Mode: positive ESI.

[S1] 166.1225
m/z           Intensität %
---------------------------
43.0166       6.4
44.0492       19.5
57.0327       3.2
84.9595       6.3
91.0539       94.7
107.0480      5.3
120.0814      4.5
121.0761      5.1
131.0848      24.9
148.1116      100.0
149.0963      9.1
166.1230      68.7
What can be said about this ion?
The ion is C10H16NO+. Class: Benzene and substituted derivatives. Elutes at 3.3 min.
Fragment ions: m/z 166.1230 C10H16NO+ (precursor) | m/z 149.0963 C10H13O+ (loss of NH3) | m/z 148.1116 C10H14N+ (loss of H2O) | m/z 131.0848 C10H11+ (loss of H2O + NH3) | m/z 120.0814 C8H10N+ (loss of C2H6O) | m/z 107.0480 C7H7O+ (loss of C3H9N) | m/z 91.0539 C7H7+ (loss of C3H9NO) | m/z 44.0492 C2H6N+

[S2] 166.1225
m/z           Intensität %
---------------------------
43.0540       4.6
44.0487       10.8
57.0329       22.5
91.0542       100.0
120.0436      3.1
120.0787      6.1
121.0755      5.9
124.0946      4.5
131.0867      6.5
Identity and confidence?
The ion is C10H16NO+. Elutes at 3.3 min.
Fragment ions: m/z 91.0542 C7H7+ (loss of C3H9NO) | m/z 57.0329 C3H5O+ | m/z 44.0487 C2H6N+ | m/z 43.0540 C3H7+

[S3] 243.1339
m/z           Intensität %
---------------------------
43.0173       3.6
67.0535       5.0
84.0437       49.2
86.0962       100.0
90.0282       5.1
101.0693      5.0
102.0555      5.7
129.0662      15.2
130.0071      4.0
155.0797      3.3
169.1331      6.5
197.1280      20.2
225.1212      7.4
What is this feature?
Likely formula C11H18N2O4 ([M+H]+, ion C11H19N2O4+). Class: Carboxylic acids and derivatives. Elutes at 3.3 min.
Ranked candidates for C11H18N2O4 [M+H]+: 3-(5-butan-2-yl-3,6-dioxopiperazin-2-yl)propanoic acid, CCC(C)C1NC(=O)C(CCC(=O)O)NC1=O (7%) | PyroglutamylIsoleucine, CCC(C)C(NC(=O)C1CCC(=O)N1)C(=O)O (6%) | Pyroglutamylleucine, CC(C)CC(NC(=O)C1CCC(=O)N1)C(=O)O (5%) | other (82%)
Fragment ions: m/z 197.1280 C10H17N2O2+ (loss of CH2O2) | m/z 169.1331 C9H17N2O+ (loss of C2H2O3) | m/z 129.0662 C5H9N2O2+ | m/z 102.0555 C4H8NO2+ | m/z 86.0962 C5H12N+ | m/z 84.0437 C4H6NO+ | m/z 67.0535 C5H7+

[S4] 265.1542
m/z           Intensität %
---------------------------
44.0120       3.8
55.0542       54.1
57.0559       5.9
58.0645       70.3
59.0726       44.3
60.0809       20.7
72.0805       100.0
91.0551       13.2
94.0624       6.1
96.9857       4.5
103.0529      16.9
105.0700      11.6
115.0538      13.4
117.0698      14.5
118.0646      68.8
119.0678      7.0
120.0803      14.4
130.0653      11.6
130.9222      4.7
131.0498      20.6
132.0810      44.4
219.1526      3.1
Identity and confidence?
The ion is C14H21N2O3+. Elutes at 3.4 min.
Fragment ions: m/z 132.0810 C9H10N+ | m/z 131.0498 C9H7O+ | m/z 130.0653 C9H8N+ | m/z 120.0803 C8H10N+ | m/z 118.0646 C8H8N+ | m/z 117.0698 C9H9+ | m/z 115.0538 C9H7+ | m/z 105.0700 C8H9+ | m/z 103.0529 C8H7+ | m/z 72.0805 C4H10N+ | m/z 60.0809 C3H10N+ | m/z 58.0645 C3H8N+ | m/z 55.0542 C4H7+

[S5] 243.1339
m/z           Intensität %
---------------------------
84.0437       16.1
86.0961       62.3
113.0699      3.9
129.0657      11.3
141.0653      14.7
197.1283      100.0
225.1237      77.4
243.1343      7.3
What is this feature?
Likely formula C11H18N2O4 ([M+H]+, ion C11H19N2O4+). Elutes at 3.4 min.
Ranked candidates for C11H18N2O4 [M+H]+: 3-(5-butan-2-yl-3,6-dioxopiperazin-2-yl)propanoic acid, CCC(C)C1NC(=O)C(CCC(=O)O)NC1=O (7%) | PyroglutamylIsoleucine, CCC(C)C(NC(=O)C1CCC(=O)N1)C(=O)O (6%) | Pyroglutamylleucine, CC(C)CC(NC(=O)C1CCC(=O)N1)C(=O)O (5%) | other (82%)
Fragment ions: m/z 243.1343 C11H19N2O4+ (precursor) | m/z 225.1237 C11H17N2O3+ (loss of H2O) | m/z 197.1283 C10H17N2O2+ (loss of CH2O2) | m/z 141.0653 C6H9N2O2+ | m/z 129.0657 C5H9N2O2+ | m/z 86.0961 C5H12N+ | m/z 84.0437 C4H6NO+

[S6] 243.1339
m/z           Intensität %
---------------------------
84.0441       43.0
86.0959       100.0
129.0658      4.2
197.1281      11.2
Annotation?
The ion is C11H19N2O4+. Elutes at 3.4 min.
Fragment ions: m/z 197.1281 C10H17N2O2+ (loss of CH2O2) | m/z 129.0658 C5H9N2O2+ | m/z 86.0959 C5H12N+ | m/z 84.0441 C4H6NO+

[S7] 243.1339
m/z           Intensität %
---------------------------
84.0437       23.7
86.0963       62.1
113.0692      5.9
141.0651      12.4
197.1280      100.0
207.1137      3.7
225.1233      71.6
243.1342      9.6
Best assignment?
Likely formula C11H18N2O4 ([M+H]+, ion C11H19N2O4+). Elutes at 3.4 min.
Ranked candidates for C11H18N2O4 [M+H]+: 3-(5-butan-2-yl-3,6-dioxopiperazin-2-yl)propanoic acid, CCC(C)C1NC(=O)C(CCC(=O)O)NC1=O (7%) | PyroglutamylIsoleucine, CCC(C)C(NC(=O)C1CCC(=O)N1)C(=O)O (6%) | Pyroglutamylleucine, CC(C)CC(NC(=O)C1CCC(=O)N1)C(=O)O (5%) | other (82%)
Fragment ions: m/z 243.1342 C11H19N2O4+ (precursor) | m/z 225.1233 C11H17N2O3+ (loss of H2O) | m/z 197.1280 C10H17N2O2+ (loss of CH2O2) | m/z 141.0651 C6H9N2O2+ | m/z 86.0963 C5H12N+ | m/z 84.0437 C4H6NO+

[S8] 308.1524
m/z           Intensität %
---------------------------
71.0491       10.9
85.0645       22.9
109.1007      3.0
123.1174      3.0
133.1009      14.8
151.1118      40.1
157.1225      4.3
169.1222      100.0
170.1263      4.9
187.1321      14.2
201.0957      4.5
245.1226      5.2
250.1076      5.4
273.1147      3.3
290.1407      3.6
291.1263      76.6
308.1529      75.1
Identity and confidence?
The ion is C13H26NO5S+. Class: Carboxylic acids and derivatives. Elutes at 3.4 min.
Fragment ions: m/z 308.1529 C13H26NO5S+ (precursor) | m/z 291.1263 C13H23O5S+ (loss of NH3) | m/z 187.1321 C10H19O3+ | m/z 169.1222 C10H17O2+ | m/z 157.1225 C9H17O2+ | m/z 151.1118 C10H15O+ | m/z 133.1009 C10H13+ | m/z 85.0645 C5H9O+ | m/z 71.0491 C4H7O+

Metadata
Species: Aspergillus section Flavi
Instrument: Agilent Quadrupole Time-of-Flight LC/MS
Time: 7 days
Medium: Czapek yeast agar (CYA)
Extract: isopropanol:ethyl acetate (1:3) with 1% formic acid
Material: agar culture plugs
Data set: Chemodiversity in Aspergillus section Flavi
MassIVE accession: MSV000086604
